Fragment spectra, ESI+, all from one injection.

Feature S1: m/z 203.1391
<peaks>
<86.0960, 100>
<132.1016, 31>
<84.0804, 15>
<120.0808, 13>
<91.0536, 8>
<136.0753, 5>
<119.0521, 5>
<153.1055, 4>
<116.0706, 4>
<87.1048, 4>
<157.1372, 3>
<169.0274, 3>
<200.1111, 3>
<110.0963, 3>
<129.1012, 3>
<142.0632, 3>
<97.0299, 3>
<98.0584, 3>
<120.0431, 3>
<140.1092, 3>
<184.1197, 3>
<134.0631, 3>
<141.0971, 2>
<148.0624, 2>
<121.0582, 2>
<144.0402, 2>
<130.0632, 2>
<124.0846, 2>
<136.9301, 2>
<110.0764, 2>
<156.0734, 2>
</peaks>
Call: Ion C9H19N2O3+, likely [M+H]+ of C9H18N2O3; structure open. Class: Carboxylic acids and derivatives. It comes off at 1.1 min.
Structure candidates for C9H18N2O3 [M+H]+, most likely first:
- Ala-Leu, CC(C)CC(NC(=O)C(C)N)C(=O)O, p=0.50
- Ala-Ile, CCC(C)C(NC(=O)C(C)N)C(=O)O, p=0.10
- something else, p=0.40
Peaks:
- 136.0753: C8H10NO+
- 132.1016: C6H14NO2+
- 120.0808: C8H10N+
- 91.0536: C7H7+
- 86.0960: C5H12N+
- 84.0804: C5H10N+

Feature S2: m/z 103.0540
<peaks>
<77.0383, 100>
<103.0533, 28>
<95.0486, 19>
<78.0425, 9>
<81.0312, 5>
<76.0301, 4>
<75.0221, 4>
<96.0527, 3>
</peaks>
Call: The ion is C8H7+. It comes off at 1.1 min.
Peaks:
- 103.0533: precursor
- 77.0383: C6H5+

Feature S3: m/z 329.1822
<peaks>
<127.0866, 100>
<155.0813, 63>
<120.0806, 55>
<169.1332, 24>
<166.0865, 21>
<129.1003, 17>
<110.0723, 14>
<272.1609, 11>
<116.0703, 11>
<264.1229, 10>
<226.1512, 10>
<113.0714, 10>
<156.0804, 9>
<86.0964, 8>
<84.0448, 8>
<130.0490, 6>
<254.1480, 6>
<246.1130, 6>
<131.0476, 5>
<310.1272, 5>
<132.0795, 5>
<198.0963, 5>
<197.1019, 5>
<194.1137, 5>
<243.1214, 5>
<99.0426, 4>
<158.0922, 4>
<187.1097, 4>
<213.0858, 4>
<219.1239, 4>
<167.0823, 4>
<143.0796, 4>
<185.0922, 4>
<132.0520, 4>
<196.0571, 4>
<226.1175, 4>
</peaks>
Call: Ion C14H25N4O5+, likely [M+H]+ of C14H24N4O5; structure open. It comes off at 1.1 min.
Peaks:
- 272.1609: C12H22N3O4+
- 213.0858: C9H13N2O4+
- 194.1137: C6H16N3O4+
- 185.0922: C8H13N2O3+
- 169.1332: C9H17N2O+
- 167.0823: C8H11N2O2+
- 166.0865: C9H12NO2+
- 158.0922: C6H12N3O2+
- 156.0804: C11H10N+
- 155.0813: C7H11N2O2+
- 130.0490: C5H8NO3+
- 127.0866: C6H11N2O+
- 120.0806: C8H10N+
- 116.0703: C5H10NO2+
- 113.0714: C5H9N2O+
- 86.0964: C5H12N+
- 84.0448: C4H6NO+

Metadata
Sample origin: Bacteroides fragilis
MS platform: maXis
Preparation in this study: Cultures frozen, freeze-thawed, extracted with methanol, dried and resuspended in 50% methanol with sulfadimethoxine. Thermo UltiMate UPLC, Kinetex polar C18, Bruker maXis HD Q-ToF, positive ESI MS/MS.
Sample: extract: methanol; material: bacterial culture; medium: reinforced clostridial medium with bile salts; method: polar C18 reverse phase, positive ESI, maXis Q-ToF; time: 72 h anaerobic incubation; strain: Bacteroides fragilis 3_1_12
Project: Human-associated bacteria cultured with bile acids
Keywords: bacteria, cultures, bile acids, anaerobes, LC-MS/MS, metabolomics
